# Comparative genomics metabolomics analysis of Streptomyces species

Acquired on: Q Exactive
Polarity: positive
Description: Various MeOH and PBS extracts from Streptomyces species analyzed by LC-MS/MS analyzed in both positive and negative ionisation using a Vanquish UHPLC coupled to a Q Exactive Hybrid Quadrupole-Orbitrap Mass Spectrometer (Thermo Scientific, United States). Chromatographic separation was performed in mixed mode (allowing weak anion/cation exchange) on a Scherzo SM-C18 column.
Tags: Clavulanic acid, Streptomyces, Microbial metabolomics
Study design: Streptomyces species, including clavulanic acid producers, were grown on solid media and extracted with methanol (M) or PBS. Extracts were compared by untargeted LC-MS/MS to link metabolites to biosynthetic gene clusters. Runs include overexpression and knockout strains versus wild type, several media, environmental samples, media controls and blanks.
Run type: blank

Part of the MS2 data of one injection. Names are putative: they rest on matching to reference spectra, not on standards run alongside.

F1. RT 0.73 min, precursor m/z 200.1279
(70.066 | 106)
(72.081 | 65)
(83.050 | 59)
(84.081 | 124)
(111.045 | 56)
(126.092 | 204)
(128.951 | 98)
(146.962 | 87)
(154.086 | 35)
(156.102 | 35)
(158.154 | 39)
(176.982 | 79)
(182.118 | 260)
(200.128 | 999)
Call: The ion is C10H18NO3+. Another ion of the same compound would help confirm this.
Peaks: 200.128 C10H18NO3+ precursor | 182.118 C10H16NO2+ (loss of H2O) | 156.102 C8H14NO2+ (loss of C2H4O) | 154.086 C8H12NO2+ (loss of C2H6O) | 126.092 C7H12NO+ (loss of C3H6O2) | 111.045 C6H7O2+ (loss of C4H11NO) | 84.081 C5H10N+ | 83.050 C5H7O+ | 72.081 C4H10N+ | 70.066 C4H8N+

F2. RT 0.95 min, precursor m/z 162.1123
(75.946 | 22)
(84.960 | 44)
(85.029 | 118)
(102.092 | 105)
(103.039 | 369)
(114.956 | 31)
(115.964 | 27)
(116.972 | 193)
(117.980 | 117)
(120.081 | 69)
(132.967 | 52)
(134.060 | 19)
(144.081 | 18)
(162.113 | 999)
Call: The ion is C7H16NO3+.
Peaks: 162.113 C7H16NO3+ precursor | 103.039 C4H7O3+ (loss of C3H9N) | 102.092 C5H12NO+ (loss of C2H4O2) | 85.029 C4H5O2+ (loss of C3H11NO)

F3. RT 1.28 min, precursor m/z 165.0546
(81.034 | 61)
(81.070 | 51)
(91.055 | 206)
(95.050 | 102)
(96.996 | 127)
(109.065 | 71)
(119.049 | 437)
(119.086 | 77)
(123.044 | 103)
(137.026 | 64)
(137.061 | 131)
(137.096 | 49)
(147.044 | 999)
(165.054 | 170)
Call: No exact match. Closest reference: 3,4-dihydroxyphenylglycol, OCC(O)c1ccc(O)c(O)c1 ([M+H-H2O]+ 153.0546), shifted by +12.0000 (+C). 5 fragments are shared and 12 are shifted. That gives C9H9O3+. The scaffold is a hypothesis.
Peaks: 165.054 C9H9O3+ precursor | 147.044 C9H7O2+ (loss of H2O) | 137.061 C8H9O2+ (loss of CO) | 123.044 C7H7O2+ (loss of C2H2O) | 119.049 C8H7O+ (loss of CH2O2) | 109.065 C7H9O+ (loss of C2O2) | 95.050 C6H7O+ (loss of C3H2O2) | 91.055 C7H7+ (loss of C2H2O3) | 81.070 C6H9+ (loss of C3O3)

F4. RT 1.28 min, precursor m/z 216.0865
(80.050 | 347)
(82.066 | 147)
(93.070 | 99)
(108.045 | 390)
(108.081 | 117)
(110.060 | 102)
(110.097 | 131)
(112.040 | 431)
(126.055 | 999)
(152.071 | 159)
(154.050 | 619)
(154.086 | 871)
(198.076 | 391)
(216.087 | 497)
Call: The ion is C9H14NO5+.
Peaks: 216.087 C9H14NO5+ precursor | 198.076 C9H12NO4+ (loss of H2O) | 154.086 C8H12NO2+ (loss of CH2O3) | 154.050 C7H8NO3+ (loss of C2H6O2) | 152.071 C8H10NO2+ (loss of CH2O2 + H2O) | 126.055 C6H8NO2+ (loss of C3H6O3) | 112.040 C5H6NO2+ | 110.097 C7H12N+ | 110.060 C6H8NO+ | 108.081 C7H10N+ | 108.045 C6H6NO+ | 93.070 C7H9+ | 82.066 C5H8N+ | 80.050 C5H6N+

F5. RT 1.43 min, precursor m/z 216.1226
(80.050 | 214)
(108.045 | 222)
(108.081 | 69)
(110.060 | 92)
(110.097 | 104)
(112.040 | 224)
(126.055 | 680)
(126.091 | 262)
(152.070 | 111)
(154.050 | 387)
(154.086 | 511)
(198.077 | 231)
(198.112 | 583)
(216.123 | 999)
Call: Likely formula C10H17NO4 ([M+H]+, ion C10H18NO4+).
Peaks: 216.123 C10H18NO4+ precursor | 198.112 C10H16NO3+ (loss of H2O) | 154.086 C8H12NO2+ (loss of C2H6O2) | 154.050 C7H8NO3+ (loss of C3H10O) | 152.070 C8H10NO2+ (loss of C2H8O2) | 126.091 C7H12NO+ (loss of C3H6O3) | 126.055 C6H8NO2+ (loss of C4H10O2) | 112.040 C5H6NO2+ | 110.097 C7H12N+ | 110.060 C6H8NO+ | 108.081 C7H10N+ | 108.045 C6H6NO+ | 80.050 C5H6N+

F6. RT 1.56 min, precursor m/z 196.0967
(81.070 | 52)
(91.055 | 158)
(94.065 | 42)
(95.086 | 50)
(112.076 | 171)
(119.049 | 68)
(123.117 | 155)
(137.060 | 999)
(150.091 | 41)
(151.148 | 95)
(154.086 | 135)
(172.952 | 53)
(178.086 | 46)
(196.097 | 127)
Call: C10H13NO3, [M+H]+: N-Acetyldopamine or an isomer (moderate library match). CC(=O)NCCc1ccc(O)c(O)c1.
Peaks: 196.097 C10H14NO3+ precursor | 178.086 C10H12NO2+ (loss of H2O) | 154.086 C8H12NO2+ (loss of C2H2O) | 150.091 C9H12NO+ (loss of CH2O2) | 137.060 C8H9O2+ (loss of C2H5NO) | 119.049 C8H7O+ (loss of C2H7NO2) | 112.076 C6H10NO+ (loss of C4H4O2) | 95.086 C7H11+ | 94.065 C6H8N+ | 91.055 C7H7+ | 81.070 C6H9+

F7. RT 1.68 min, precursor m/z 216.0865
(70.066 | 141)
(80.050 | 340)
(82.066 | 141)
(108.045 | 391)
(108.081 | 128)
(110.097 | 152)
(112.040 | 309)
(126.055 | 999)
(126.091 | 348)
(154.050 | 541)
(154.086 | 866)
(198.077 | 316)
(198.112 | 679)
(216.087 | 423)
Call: The ion is C9H14NO5+.
Peaks: 216.087 C9H14NO5+ precursor | 198.077 C9H12NO4+ (loss of H2O) | 154.086 C8H12NO2+ (loss of CH2O3) | 154.050 C7H8NO3+ (loss of C2H6O2) | 126.091 C7H12NO+ (loss of C2H2O4) | 126.055 C6H8NO2+ (loss of C3H6O3) | 112.040 C5H6NO2+ | 110.097 C7H12N+ | 108.081 C7H10N+ | 108.045 C6H6NO+ | 82.066 C5H8N+ | 80.050 C5H6N+ | 70.066 C4H8N+

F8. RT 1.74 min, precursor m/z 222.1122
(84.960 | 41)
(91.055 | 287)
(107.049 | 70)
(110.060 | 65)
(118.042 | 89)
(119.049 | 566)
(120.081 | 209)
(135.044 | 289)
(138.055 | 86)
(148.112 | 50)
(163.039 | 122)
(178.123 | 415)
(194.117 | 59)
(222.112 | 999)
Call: The ion is C12H16NO3+.
Peaks: 222.112 C12H16NO3+ precursor | 178.123 C11H16NO+ (loss of CO2) | 163.039 C9H7O3+ (loss of C3H9N) | 148.112 C10H14N+ (loss of C2H2O3) | 138.055 C7H8NO2+ (loss of C5H8O) | 135.044 C8H7O2+ (loss of C4H9NO) | 120.081 C8H10N+ | 119.049 C8H7O+ | 118.042 C8H6O+• | 110.060 C6H8NO+ | 107.049 C7H7O+ | 91.055 C7H7+

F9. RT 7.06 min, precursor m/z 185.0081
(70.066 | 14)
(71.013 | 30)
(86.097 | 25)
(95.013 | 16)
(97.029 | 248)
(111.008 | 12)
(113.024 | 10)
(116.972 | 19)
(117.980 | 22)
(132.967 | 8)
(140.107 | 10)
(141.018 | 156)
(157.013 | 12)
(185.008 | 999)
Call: The ion is C7H5O6+.
Peaks: 185.008 C7H5O6+ precursor | 157.013 C6H5O5+ (loss of CO) | 141.018 C6H5O4+ (loss of CO2) | 113.024 C5H5O3+ (loss of C2O3) | 111.008 C5H3O3+ (loss of C2H2O3) | 97.029 C5H5O2+ (loss of C2O4) | 95.013 C5H3O2+ (loss of C2H2O4) | 71.013 C3H3O2+

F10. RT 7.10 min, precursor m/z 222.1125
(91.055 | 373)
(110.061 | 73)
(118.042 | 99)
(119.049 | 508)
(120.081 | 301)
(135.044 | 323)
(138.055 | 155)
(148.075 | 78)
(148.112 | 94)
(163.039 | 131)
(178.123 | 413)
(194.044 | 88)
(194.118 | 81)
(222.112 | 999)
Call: The ion is C12H16NO3+.
Peaks: 222.112 C12H16NO3+ precursor | 194.118 C11H16NO2+ (loss of CO) | 178.123 C11H16NO+ (loss of CO2) | 163.039 C9H7O3+ (loss of C3H9N) | 148.112 C10H14N+ (loss of C2H2O3) | 148.075 C9H10NO+ (loss of C3H6O2) | 138.055 C7H8NO2+ (loss of C5H8O) | 135.044 C8H7O2+ (loss of C4H9NO) | 120.081 C8H10N+ | 119.049 C8H7O+ | 118.042 C8H6O+• | 110.061 C6H8NO+ | 91.055 C7H7+

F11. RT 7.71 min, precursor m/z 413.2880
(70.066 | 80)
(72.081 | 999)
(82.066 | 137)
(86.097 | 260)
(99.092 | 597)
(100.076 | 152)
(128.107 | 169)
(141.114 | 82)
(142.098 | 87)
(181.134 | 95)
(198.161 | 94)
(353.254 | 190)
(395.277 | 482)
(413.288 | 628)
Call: The ion is C19H37N6O4+.
Peaks: 413.288 C19H37N6O4+ precursor | 395.277 C19H35N6O3+ (loss of H2O) | 353.254 C18H33N4O3+ (loss of CH4N2O) | 198.161 C10H20N3O+ | 181.134 C10H17N2O+ | 142.098 C6H12N3O+ | 141.114 C6H13N4+ | 128.107 C7H14NO+ | 100.076 C5H10NO+ | 99.092 C5H11N2+ | 86.097 C5H12N+ | 82.066 C5H8N+ | 72.081 C4H10N+ | 70.066 C4H8N+

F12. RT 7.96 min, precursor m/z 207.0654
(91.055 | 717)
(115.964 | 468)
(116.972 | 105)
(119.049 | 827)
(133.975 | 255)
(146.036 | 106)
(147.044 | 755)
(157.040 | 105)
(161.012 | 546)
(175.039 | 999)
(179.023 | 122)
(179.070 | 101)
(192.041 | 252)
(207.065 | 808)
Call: The ion is C11H11O4+.
Peaks: 207.065 C11H11O4+ precursor | 192.041 C10H8O4+• | 179.070 C10H11O3+ (loss of CO) | 175.039 C10H7O3+ (loss of CH4O) | 147.044 C9H7O2+ (loss of C2H4O2) | 146.036 C9H6O2+• | 119.049 C8H7O+ (loss of C3H4O3) | 91.055 C7H7+

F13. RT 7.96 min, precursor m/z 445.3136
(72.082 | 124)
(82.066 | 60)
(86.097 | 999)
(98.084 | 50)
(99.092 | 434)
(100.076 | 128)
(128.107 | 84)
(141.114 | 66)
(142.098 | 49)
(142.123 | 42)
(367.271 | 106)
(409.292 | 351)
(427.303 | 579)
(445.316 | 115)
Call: Likely formula C20H40N6O5 ([M+H]+, ion C20H41N6O5+). Likely class: Carboxylic acids and derivatives.
Peaks: 445.316 C20H41N6O5+ precursor | 427.303 C20H39N6O4+ (loss of H2O) | 409.292 C20H37N6O3+ (loss of 2 H2O) | 367.271 C19H35N4O3+ (loss of CH6N2O2) | 142.123 C8H16NO+ | 142.098 C6H12N3O+ | 141.114 C6H13N4+ | 128.107 C7H14NO+ | 100.076 C5H10NO+ | 99.092 C5H11N2+ | 86.097 C5H12N+ | 82.066 C5H8N+ | 72.082 C4H10N+

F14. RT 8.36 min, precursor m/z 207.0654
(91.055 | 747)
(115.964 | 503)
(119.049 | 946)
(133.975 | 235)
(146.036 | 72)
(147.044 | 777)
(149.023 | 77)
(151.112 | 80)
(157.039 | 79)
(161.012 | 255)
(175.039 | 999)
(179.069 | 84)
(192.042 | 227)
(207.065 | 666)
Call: The ion is C11H11O4+. Likely class: Cinnamic acids and derivatives.
Peaks: 207.065 C11H11O4+ precursor | 192.042 C10H8O4+• | 175.039 C10H7O3+ (loss of CH4O) | 149.023 C8H5O3+ (loss of C3H6O) | 147.044 C9H7O2+ (loss of C2H4O2) | 119.049 C8H7O+ (loss of C3H4O3) | 91.055 C7H7+

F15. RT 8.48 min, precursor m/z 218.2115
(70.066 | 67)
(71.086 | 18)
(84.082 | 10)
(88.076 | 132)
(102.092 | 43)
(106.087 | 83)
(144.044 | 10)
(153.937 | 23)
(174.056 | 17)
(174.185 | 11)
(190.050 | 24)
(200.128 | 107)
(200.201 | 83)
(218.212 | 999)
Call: The ion is C12H28NO2+.
Peaks: 218.212 C12H28NO2+ precursor | 200.201 C12H26NO+ (loss of H2O) | 174.185 C10H24NO+ (loss of C2H4O) | 71.086 C5H11+

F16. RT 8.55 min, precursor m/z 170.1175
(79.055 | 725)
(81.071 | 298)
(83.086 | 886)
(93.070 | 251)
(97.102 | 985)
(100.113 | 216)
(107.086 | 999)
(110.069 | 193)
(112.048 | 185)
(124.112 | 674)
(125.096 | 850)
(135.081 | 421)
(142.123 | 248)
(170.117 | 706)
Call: The ion is C9H16NO2+.
Peaks: 170.117 C9H16NO2+ precursor | 142.123 C8H16NO+ (loss of CO) | 135.081 C9H11O+ (loss of H2O + NH3) | 125.096 C8H13O+ (loss of CH3NO) | 124.112 C8H14N+ (loss of CH2O2) | 107.086 C8H11+ (loss of CH5NO2) | 100.113 C6H14N+ (loss of C3H2O2) | 97.102 C7H13+ (loss of C2H3NO2) | 93.070 C7H9+ (loss of C2H7NO2) | 83.086 C6H11+ (loss of C3H5NO2) | 81.071 C6H9+ (loss of C3H7NO2) | 79.055 C6H7+ (loss of C3H9NO2)
Chance of each structure for C9H17NO3 [M+H-H2O]+: 9-amino-9-oxononanoic acid, NC(=O)CCCCCCCC(=O)O, p=0.10 | not listed, p=0.90

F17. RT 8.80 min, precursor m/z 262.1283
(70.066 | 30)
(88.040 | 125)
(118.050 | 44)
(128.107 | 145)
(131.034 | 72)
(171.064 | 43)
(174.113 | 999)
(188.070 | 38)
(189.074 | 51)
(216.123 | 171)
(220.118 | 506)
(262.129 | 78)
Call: Likely formula C11H19NO6 ([M+H]+, ion C11H20NO6+).
Peaks: 262.129 C11H20NO6+ precursor | 220.118 C9H18NO5+ (loss of C2H2O) | 216.123 C10H18NO4+ (loss of CH2O2) | 174.113 C8H16NO3+ (loss of C3H4O3) | 131.034 C5H7O4+ | 128.107 C7H14NO+ | 118.050 C4H8NO3+ | 88.040 C3H6NO2+
Chance of each structure for C11H19NO6 [M+H]+: CC(=O)OCC(NC(CC(C)C)C(=O)O)C(=O)O, p=0.14 | not listed, p=0.86

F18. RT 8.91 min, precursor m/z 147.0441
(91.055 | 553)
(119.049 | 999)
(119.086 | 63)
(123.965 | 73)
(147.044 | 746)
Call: The ion is C9H7O2+.
Peaks: 147.044 C9H7O2+ precursor | 119.049 C8H7O+ (loss of CO) | 91.055 C7H7+ (loss of C2O2)

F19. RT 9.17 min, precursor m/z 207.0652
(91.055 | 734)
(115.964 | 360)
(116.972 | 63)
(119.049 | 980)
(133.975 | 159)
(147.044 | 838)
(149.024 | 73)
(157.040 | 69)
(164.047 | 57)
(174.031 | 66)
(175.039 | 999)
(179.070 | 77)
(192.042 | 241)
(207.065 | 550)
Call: C11H12O5, seen as [M+H-H2O]+. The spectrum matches Sinapic acid, COc1cc(C=CC(=O)O)cc(OC)c1O (MSI level 2).
Peaks: 207.065 C11H11O4+ precursor | 192.042 C10H8O4+• | 179.070 C10H11O3+ (loss of CO) | 175.039 C10H7O3+ (loss of CH4O) | 149.024 C8H5O3+ (loss of C3H6O) | 147.044 C9H7O2+ coumaroyl acylium | 119.049 C8H7O+ (loss of C3H4O3) | 91.055 C7H7+ benzyl/tropylium

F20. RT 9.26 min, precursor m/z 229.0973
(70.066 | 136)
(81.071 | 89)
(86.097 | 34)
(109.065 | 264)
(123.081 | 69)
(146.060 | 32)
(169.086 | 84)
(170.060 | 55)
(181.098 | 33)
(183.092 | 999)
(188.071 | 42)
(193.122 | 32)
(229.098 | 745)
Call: Best ion formula, uncertain: C13H13N2O2+.
Peaks: 229.098 C13H13N2O2+ precursor | 188.071 C11H10NO2+ (loss of C2H3N) | 183.092 C12H11N2+ (loss of CH2O2) | 170.060 C11H8NO+ (loss of C2H5NO) | 109.065 C7H9O+ | 81.071 C6H9+ | 70.066 C4H8N+

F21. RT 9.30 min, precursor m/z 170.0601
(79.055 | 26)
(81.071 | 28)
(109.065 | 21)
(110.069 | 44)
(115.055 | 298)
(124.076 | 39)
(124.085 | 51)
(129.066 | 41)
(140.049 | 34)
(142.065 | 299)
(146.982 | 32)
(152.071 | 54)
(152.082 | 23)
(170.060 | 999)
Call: The ion is C11H8NO+.
Peaks: 170.060 C11H8NO+ precursor | 142.065 C10H8N+ (loss of CO) | 140.049 C10H6N+ (loss of CH2O) | 115.055 C9H7+ (loss of C2HNO)

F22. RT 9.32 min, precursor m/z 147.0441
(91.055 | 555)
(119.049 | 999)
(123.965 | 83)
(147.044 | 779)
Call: The ion is C9H7O2+.
Peaks: 147.044 C9H7O2+ precursor | 119.049 C8H7O+ (loss of CO) | 91.055 C7H7+ (loss of C2O2)

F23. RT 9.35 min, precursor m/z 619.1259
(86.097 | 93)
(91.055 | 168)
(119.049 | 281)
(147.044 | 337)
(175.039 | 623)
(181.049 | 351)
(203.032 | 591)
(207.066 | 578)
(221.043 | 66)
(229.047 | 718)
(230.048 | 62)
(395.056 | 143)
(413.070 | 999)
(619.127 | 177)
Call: Likely formula C26H28O16 ([M+Na]+, ion C26H28NaO16+).
Peaks: 619.127 C26H28NaO16+ precursor | 413.070 C15H18NaO12+ | 229.047 C11H10NaO4+ | 221.043 C9H10NaO5+ | 207.066 C11H11O4+ | 203.032 C9H8NaO4+ | 181.049 C9H9O4+ | 175.039 C10H7O3+ | 147.044 C9H7O2+ | 119.049 C8H7O+ | 91.055 C7H7+
Chance of each structure for C26H28O16 [M+Na]+: COc1cc(C=CC(=O)OC(C(=O)O)C(O)C(O)C(OC(=O)c2cc(OC)c(O)c(OC)c2)C(=O)O)cc(OC)c1O (in silico), p=0.15 | not listed, p=0.85

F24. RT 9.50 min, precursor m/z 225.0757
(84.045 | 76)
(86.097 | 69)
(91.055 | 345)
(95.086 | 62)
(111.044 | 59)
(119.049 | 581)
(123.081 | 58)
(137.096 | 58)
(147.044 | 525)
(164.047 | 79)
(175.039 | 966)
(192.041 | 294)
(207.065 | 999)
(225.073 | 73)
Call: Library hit: Sinapic acid; C11H12O5; [M+H]+; COc1cc(C=CC(=O)O)cc(OC)c1O.
Peaks: 207.065 C11H11O4+ (loss of H2O) | 192.041 C10H8O4+• | 175.039 C10H7O3+ (loss of CH6O2) | 147.044 C9H7O2+ coumaroyl acylium | 119.049 C8H7O+ | 91.055 C7H7+ benzyl/tropylium

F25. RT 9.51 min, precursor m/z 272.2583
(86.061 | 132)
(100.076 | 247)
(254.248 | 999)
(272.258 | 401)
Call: Likely formula C16H33NO2 ([M+H]+, ion C16H34NO2+).
Peaks: 272.258 C16H34NO2+ precursor | 254.248 C16H32NO+ (loss of H2O) | 100.076 C5H10NO+ | 86.061 C4H8NO+
Chance of each structure for C16H33NO2 [M+H]+: CCCCCCCCCCCCN1CCOC(O)C1 (in silico), p=0.11 | not listed, p=0.89

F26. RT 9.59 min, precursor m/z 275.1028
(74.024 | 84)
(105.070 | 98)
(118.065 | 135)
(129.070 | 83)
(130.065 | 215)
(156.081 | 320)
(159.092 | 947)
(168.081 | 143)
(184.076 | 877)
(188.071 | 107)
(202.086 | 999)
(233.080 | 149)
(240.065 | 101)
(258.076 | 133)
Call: C14H15N2O4+ fits the precursor and fragments; [M+H]+ of C14H14N2O4. Structure not assigned.
Peaks: 258.076 C14H12NO4+ (loss of NH3) | 240.065 C14H10NO3+ (loss of H2O + NH3) | 233.080 C13H13O4+ (loss of CH2N2) | 202.086 C12H12NO2+ (loss of C2H3NO2) | 188.071 C11H10NO2+ (loss of C3H5NO2) | 184.076 C12H10NO+ (loss of C2H5NO3) | 168.081 C12H10N+ | 159.092 C10H11N2+ | 156.081 C11H10N+ | 130.065 C9H8N+ | 129.070 C10H9+ | 118.065 C8H8N+ | 105.070 C8H9+ | 74.024 C2H4NO2+

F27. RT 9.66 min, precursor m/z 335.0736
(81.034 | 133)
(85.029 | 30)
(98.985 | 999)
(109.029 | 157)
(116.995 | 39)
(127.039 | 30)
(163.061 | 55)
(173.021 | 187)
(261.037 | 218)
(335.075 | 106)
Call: Likely formula C9H19O11P ([M+H]+, ion C9H20O11P+). Likely class: Glycerophospholipids.
Peaks: 335.075 C9H20O11P+ precursor | 261.037 C6H14O9P+ (loss of C3H6O2) | 173.021 C3H10O6P+ | 163.061 C6H11O5+ | 109.029 C6H5O2+ | 98.985 H4O4P+ | 81.034 C5H5O+
Chance of each structure for C9H19O11P [M+H]+: Glycerylphosphoinositol, O=P(O)(OCC(O)CO)OC1C(O)C(O)C(O)C(O)C1O, p=0.38 | O=P(O)(OCC(O)CO)OC1OC(CO)C(O)C(O)C1O, p=0.04 | O=P(O)(OC(CO)CO)OC1C(O)C(O)C(O)C(O)C1O (in silico), p=0.03 | not listed, p=0.55

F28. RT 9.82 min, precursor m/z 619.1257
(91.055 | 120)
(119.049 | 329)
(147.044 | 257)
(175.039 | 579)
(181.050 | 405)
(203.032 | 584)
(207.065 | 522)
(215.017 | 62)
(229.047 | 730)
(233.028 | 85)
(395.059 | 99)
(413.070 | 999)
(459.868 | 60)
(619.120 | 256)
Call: Likely formula C26H28O16 ([M+Na]+, ion C26H28NaO16+).
Peaks: 413.070 C15H18NaO12+ | 395.059 C15H16NaO11+ | 233.028 C6H10NaO8+ | 229.047 C11H10NaO4+ | 215.017 C6H8NaO7+ | 207.065 C11H11O4+ | 203.032 C9H8NaO4+ | 181.050 C9H9O4+ | 175.039 C10H7O3+ | 147.044 C9H7O2+ | 119.049 C8H7O+ | 91.055 C7H7+
Chance of each structure for C26H28O16 [M+Na]+: COc1cc(C=CC(=O)OC(C(=O)O)C(O)C(O)C(OC(=O)c2cc(OC)c(O)c(OC)c2)C(=O)O)cc(OC)c1O (in silico), p=0.15 | not listed, p=0.85

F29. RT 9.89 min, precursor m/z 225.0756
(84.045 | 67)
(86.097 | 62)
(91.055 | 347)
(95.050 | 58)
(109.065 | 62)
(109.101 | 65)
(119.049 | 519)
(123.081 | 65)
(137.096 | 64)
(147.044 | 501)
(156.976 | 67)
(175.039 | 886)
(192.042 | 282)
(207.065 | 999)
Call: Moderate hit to Sinapic acid, COc1cc(C=CC(=O)O)cc(OC)c1O; C11H12O5 as [M+H]+. The formula is firmer than the structure.
Peaks: 207.065 C11H11O4+ (loss of H2O) | 192.042 C10H8O4+• | 175.039 C10H7O3+ (loss of CH6O2) | 147.044 C9H7O2+ (loss of C2H6O3) | 119.049 C8H7O+ | 95.050 C6H7O+ | 91.055 C7H7+

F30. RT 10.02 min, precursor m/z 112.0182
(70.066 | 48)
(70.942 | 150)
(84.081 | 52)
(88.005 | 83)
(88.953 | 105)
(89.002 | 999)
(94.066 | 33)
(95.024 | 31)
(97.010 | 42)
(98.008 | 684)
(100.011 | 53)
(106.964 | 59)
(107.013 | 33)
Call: Unknown.

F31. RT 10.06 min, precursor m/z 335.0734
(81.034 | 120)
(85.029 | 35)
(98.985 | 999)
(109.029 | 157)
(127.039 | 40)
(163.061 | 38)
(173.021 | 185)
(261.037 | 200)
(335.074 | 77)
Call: Likely formula C9H19O11P ([M+H]+, ion C9H20O11P+).
Peaks: 335.074 C9H20O11P+ precursor | 261.037 C6H14O9P+ (loss of C3H6O2) | 173.021 C3H10O6P+ | 127.039 C6H7O3+ | 109.029 C6H5O2+ | 98.985 H4O4P+ | 81.034 C5H5O+
Chance of each structure for C9H19O11P [M+H]+: Glycerylphosphoinositol, O=P(O)(OCC(O)CO)OC1C(O)C(O)C(O)C(O)C1O, p=0.38 | O=P(O)(OCC(O)CO)OC1OC(CO)C(O)C(O)C1O, p=0.04 | O=P(O)(OC(CO)CO)OC1C(O)C(O)C(O)C(O)C1O (in silico), p=0.03 | not listed, p=0.55

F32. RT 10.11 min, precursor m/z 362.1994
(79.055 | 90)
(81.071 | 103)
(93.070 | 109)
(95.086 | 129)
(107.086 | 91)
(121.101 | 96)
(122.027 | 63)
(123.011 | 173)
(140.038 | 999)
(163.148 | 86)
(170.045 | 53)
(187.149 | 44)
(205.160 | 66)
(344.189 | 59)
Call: Formula C17H31NO5S ([M+H]+), rings plus double bonds: 3. No structure assigned.
Peaks: 344.189 C17H30NO4S+ (loss of H2O) | 205.160 C14H21O+ | 187.149 C14H19+ | 170.045 C7H8NO4+ | 163.148 C12H19+ | 140.038 C3H10NO3S+ | 123.011 C3H7O3S+ | 122.027 C3H8NO2S+ | 121.101 C9H13+ | 107.086 C8H11+ | 95.086 C7H11+ | 93.070 C7H9+ | 81.071 C6H9+ | 79.055 C6H7+

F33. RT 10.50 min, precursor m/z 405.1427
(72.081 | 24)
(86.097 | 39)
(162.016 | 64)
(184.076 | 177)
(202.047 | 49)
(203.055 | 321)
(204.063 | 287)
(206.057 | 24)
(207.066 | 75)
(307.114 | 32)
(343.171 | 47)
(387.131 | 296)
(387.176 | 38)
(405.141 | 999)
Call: C21H20F3N2O3+ fits the precursor and fragments; [M+H]+ of C21H19F3N2O3. Structure not assigned.
Peaks: 405.141 C21H20F3N2O3+ precursor | 387.131 C21H18F3N2O2+ (loss of H2O) | 184.076 C12H10NO+ | 86.097 C5H12N+ | 72.081 C4H10N+
